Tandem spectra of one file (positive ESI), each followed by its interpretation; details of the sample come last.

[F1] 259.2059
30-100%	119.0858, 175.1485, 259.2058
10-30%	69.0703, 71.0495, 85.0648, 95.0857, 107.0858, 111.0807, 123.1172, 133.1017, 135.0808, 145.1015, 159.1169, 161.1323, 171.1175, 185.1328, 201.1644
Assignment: The ion is C18H27O+. Likely class: Prenol lipids. (p = 1.00). RT 6.4 min.
Peak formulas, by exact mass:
- 69.0703 = C5H9+
- 71.0495 = C4H7O+
- 85.0648 = C5H9O+
- 95.0857 = C7H11+
- 107.0858 = C8H11+
- 111.0807 = C7H11O+
- 119.0858 = C9H11+
- 123.1172 = C9H15+
- 133.1017 = C10H13+
- 135.0808 = C9H11O+
- 145.1015 = C11H13+
- 159.1169 = C12H15+
- 161.1323 = C12H17+ (loss of C6H10O)
- 171.1175 = C13H15+ (loss of C5H12O)
- 175.1485 = C13H19+ (loss of C5H8O)
- 185.1328 = C14H17+ (loss of C4H10O)
- 201.1644 = C15H21+ (loss of C3H6O)
- 259.2058 = C18H27O+ precursor

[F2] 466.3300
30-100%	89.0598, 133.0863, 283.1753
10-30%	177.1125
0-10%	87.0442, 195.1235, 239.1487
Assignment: The ion is C23H49NO6P+. Likely class: Glycerophospholipids. (p = 0.97). RT 5.9 min.

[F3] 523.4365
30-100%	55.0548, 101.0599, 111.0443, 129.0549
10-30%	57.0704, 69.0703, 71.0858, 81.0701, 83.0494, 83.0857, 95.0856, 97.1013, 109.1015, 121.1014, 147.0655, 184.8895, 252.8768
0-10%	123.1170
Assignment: Precursor ion composition C32H59O5+; no structure assigned. RT 7.1 min.
Peak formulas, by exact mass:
- 55.0548 = C4H7+
- 57.0704 = C4H9+
- 69.0703 = C5H9+
- 71.0858 = C5H11+
- 81.0701 = C6H9+
- 83.0494 = C5H7O+
- 83.0857 = C6H11+
- 95.0856 = C7H11+
- 97.1013 = C7H13+
- 101.0599 = C5H9O2+
- 109.1015 = C8H13+
- 111.0443 = C6H7O2+
- 121.1014 = C9H13+
- 123.1170 = C9H15+
- 129.0549 = C6H9O3+
- 147.0655 = C6H11O4+

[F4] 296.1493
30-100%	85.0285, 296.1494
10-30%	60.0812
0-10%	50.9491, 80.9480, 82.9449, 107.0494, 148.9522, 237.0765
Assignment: The ion is C15H22NO5+. Likely class: Fatty Acyls. (p = 1.00). RT 1.5 min.
Candidates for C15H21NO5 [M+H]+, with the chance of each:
- 4-hydroxyphenylacetoylcarnitine, C[N+](C)(C)CC(CC(=O)[O-])OC(=O)Cc1ccc(O)cc1 (0.28)
- C[N+](C)(C)CC(CC(=O)[O-])OC(=O)Cc1cccc(O)c1 (in silico) (0.03)
- other (0.69)
Peak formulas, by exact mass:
- 60.0812 = C3H10N+
- 85.0285 = C4H5O2+
- 107.0494 = C7H7O+
- 237.0765 = C12H13O5+ (loss of C3H9N)
- 296.1494 = C15H22NO5+ precursor

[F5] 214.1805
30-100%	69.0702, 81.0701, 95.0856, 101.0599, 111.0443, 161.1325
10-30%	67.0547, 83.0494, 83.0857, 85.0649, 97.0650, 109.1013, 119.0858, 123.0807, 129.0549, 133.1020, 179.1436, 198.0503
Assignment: The ion is C12H24NO2+. (p = 0.99). RT 3.8 min.
Peak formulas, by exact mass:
- 67.0547 = C5H7+
- 69.0702 = C5H9+
- 81.0701 = C6H9+
- 83.0494 = C5H7O+
- 83.0857 = C6H11+
- 85.0649 = C5H9O+
- 95.0856 = C7H11+
- 97.0650 = C6H9O+
- 101.0599 = C5H9O2+
- 109.1013 = C8H13+
- 111.0443 = C6H7O2+
- 119.0858 = C9H11+ (loss of C3H13NO2)
- 133.1020 = C10H13+ (loss of C2H11NO2)
- 161.1325 = C12H17+ (loss of 2 H2O + NH3)
- 179.1436 = C12H19O+ (loss of H2O + NH3)

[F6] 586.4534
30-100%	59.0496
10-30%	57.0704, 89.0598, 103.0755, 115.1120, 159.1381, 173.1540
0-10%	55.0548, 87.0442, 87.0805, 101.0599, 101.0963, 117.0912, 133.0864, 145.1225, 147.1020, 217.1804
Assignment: C29H64NO10+; most likely C29H60O10 as [M+NH4]+. No structure assigned. Likely class: Organooxygen compounds. (p = 0.90). RT 5.2 min.
Peak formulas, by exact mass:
- 57.0704 = C4H9+
- 59.0496 = C3H7O+
- 87.0805 = C5H11O+
- 89.0598 = C4H9O2+
- 103.0755 = C5H11O2+
- 115.1120 = C7H15O+
- 117.0912 = C6H13O2+
- 159.1381 = C9H19O2+
- 173.1540 = C10H21O2+

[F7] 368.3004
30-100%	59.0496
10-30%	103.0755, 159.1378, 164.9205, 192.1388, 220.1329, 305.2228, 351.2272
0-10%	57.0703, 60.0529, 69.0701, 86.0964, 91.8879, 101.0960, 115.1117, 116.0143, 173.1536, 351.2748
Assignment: C18H42NO6+; most likely C18H38O6 as [M+NH4]+. No structure assigned. Likely class: Organooxygen compounds. (p = 0.91). RT 4.4 min.
Peak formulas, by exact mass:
- 57.0703 = C4H9+
- 59.0496 = C3H7O+
- 69.0701 = C5H9+
- 101.0960 = C6H13O+
- 103.0755 = C5H11O2+
- 115.1117 = C7H15O+
- 159.1378 = C9H19O2+
- 173.1536 = C10H21O2+
- 192.1388 = C12H18NO+
- 351.2748 = C18H39O6+ (loss of NH3)

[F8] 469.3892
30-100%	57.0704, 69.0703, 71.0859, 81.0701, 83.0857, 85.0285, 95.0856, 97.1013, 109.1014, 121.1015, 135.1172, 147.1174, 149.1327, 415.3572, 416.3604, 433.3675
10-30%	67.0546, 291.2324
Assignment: Ion formula probably C28H53O5+. This ion alone may not settle the call. (p = 0.83). RT 6.9 min.
Peak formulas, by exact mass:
- 57.0704 = C4H9+
- 67.0546 = C5H7+
- 69.0703 = C5H9+
- 71.0859 = C5H11+
- 81.0701 = C6H9+
- 83.0857 = C6H11+
- 85.0285 = C4H5O2+
- 95.0856 = C7H11+
- 97.1013 = C7H13+
- 109.1014 = C8H13+
- 121.1015 = C9H13+
- 135.1172 = C10H15+
- 147.1174 = C11H15+
- 149.1327 = C11H17+
- 415.3572 = C28H47O2+ (loss of 3 H2O)
- 433.3675 = C28H49O3+ (loss of 2 H2O)

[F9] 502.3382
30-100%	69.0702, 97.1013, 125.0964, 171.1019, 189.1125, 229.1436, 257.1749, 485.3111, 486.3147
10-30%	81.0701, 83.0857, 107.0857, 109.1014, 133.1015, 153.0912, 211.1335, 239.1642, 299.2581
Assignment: C26H48NO8+; most likely C26H44O8 as [M+NH4]+. No structure assigned. (p = 0.90). RT 6.3 min.
Peak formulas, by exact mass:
- 69.0702 = C5H9+
- 81.0701 = C6H9+
- 83.0857 = C6H11+
- 97.1013 = C7H13+
- 107.0857 = C8H11+
- 109.1014 = C8H13+
- 125.0964 = C8H13O+
- 133.1015 = C10H13+
- 153.0912 = C9H13O2+
- 171.1019 = C9H15O3+
- 189.1125 = C9H17O4+
- 211.1335 = C12H19O3+
- 229.1436 = C12H21O4+
- 239.1642 = C14H23O3+
- 257.1749 = C14H25O4+
- 299.2581 = C18H35O3+
- 485.3111 = C26H45O8+ (loss of NH3)

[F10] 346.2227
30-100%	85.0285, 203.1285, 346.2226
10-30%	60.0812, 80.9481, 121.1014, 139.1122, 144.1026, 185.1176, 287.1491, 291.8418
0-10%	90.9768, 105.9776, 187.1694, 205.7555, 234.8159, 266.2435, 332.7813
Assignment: [M+H]+ of CAR 10:1;O2, C17H31NO6 (rule-based lipid annotation). Only the carbons, unsaturation and extra oxygens of the chain are known. RT 2.9 min.
Peak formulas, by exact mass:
- 60.0812 = C3H10N+
- 85.0285 = C4H5O2+
- 105.9776 = CNO5+
- 121.1014 = C9H13+
- 139.1122 = C9H15O+
- 144.1026 = C7H14NO2+
- 185.1176 = C10H17O3+
- 187.1694 = C11H23O2+
- 203.1285 = C10H19O4+
- 287.1491 = C14H23O6+ (loss of C3H9N)
- 346.2226 = C17H32NO6+ precursor

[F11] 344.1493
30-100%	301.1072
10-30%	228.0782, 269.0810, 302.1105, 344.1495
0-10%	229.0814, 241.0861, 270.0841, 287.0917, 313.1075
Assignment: The ion is C19H22NO5+. (p = 0.94). RT 2.7 min.
Peak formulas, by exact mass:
- 228.0782 = C14H12O3+•
- 241.0861 = C15H13O3+
- 269.0810 = C16H13O4+ (loss of C3H9NO)
- 287.0917 = C16H15O5+ (loss of C3H7N)
- 301.1072 = C17H17O5+ (loss of C2H5N)
- 344.1495 = C19H22NO5+ precursor

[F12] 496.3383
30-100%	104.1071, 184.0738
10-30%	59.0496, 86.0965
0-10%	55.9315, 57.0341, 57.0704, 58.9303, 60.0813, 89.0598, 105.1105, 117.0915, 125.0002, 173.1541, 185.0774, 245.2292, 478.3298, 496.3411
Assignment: The ion is C24H51NO7P+. Likely class: Glycerophospholipids. (p = 1.00). RT 5.3 min.
Peak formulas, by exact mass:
- 57.0704 = C4H9+
- 59.0496 = C3H7O+
- 60.0813 = C3H10N+
- 86.0965 = C5H12N+
- 104.1071 = C5H14NO+
- 117.0915 = C6H13O2+
- 125.0002 = C2H6O4P+
- 173.1541 = C10H21O2+
- 184.0738 = C5H15NO4P+
- 478.3298 = C24H49NO6P+ (loss of H2O)
- 496.3411 = C24H51NO7P+ precursor

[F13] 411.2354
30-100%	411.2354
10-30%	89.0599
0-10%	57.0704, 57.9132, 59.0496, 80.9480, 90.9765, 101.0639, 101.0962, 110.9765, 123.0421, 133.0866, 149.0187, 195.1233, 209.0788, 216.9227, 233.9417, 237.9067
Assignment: The ion is C20H36NaO7+. This ion alone may not settle the call. (p = 0.93). RT 4.5 min.
Peak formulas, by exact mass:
- 57.0704 = C4H9+
- 59.0496 = C3H7O+
- 89.0599 = C4H9O2+
- 101.0962 = C6H13O+
- 123.0421 = C5H8NaO2+
- 133.0866 = C6H13O3+
- 195.1233 = C8H19O5+
- 209.0788 = C9H14NaO4+
- 411.2354 = C20H36NaO7+ precursor

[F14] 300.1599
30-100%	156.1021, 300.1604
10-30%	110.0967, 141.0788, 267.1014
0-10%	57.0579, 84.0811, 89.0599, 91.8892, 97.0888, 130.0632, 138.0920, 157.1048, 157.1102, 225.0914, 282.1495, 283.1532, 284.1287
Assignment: C18H22NO3+; most likely C18H21NO3 as [M+H]+. No structure assigned. (p = 0.94). RT 3.1 min.
Peak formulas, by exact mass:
- 84.0811 = C5H10N+
- 110.0967 = C7H12N+
- 138.0920 = C8H12NO+
- 156.1021 = C8H14NO2+
- 225.0914 = C15H13O2+ (loss of C3H9NO)
- 282.1495 = C18H20NO2+ (loss of H2O)
- 284.1287 = C17H18NO3+ (loss of CH4)
- 300.1604 = C18H22NO3+ precursor

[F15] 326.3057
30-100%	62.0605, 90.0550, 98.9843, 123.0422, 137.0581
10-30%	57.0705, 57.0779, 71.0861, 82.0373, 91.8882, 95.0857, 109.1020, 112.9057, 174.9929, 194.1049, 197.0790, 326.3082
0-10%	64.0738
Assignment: N-acylethanolamine; NAE 18:1; C20H39NO2; [M+H]+. RT 6.3 min.
Peak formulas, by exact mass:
- 57.0705 = C4H9+
- 62.0605 = C2H8NO+
- 71.0861 = C5H11+
- 90.0550 = C3H8NO2+
- 95.0857 = C7H11+
- 109.1020 = C8H13+
- 326.3082 = C20H40NO2+ precursor

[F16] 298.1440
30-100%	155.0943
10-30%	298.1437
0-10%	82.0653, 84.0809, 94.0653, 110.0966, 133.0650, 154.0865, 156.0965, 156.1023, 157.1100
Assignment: Ion formula probably C18H20NO3+. (p = 0.61). RT 3.2 min.
Peak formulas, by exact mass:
- 82.0653 = C5H8N+
- 84.0809 = C5H10N+
- 110.0966 = C7H12N+
- 154.0865 = C8H12NO2+
- 298.1437 = C18H20NO3+ precursor

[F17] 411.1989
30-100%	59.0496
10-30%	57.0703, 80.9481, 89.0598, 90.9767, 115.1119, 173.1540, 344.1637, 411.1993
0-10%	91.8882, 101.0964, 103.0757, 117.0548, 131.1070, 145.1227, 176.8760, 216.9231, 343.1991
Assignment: C19H32NaO8+; most likely C19H32O8 as [M+Na]+. No structure assigned. This ion alone may not settle the call. (p = 0.91). RT 4.2 min.
Peak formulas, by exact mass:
- 57.0703 = C4H9+
- 59.0496 = C3H7O+
- 89.0598 = C4H9O2+
- 101.0964 = C6H13O+
- 103.0757 = C5H11O2+
- 115.1119 = C7H15O+
- 117.0548 = C5H9O3+
- 131.1070 = C7H15O2+
- 145.1227 = C8H17O2+
- 173.1540 = C10H21O2+
- 411.1993 = C19H32NaO8+ precursor

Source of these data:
Sample origin: Homo sapiens
Acquired on: Q Exactive
Study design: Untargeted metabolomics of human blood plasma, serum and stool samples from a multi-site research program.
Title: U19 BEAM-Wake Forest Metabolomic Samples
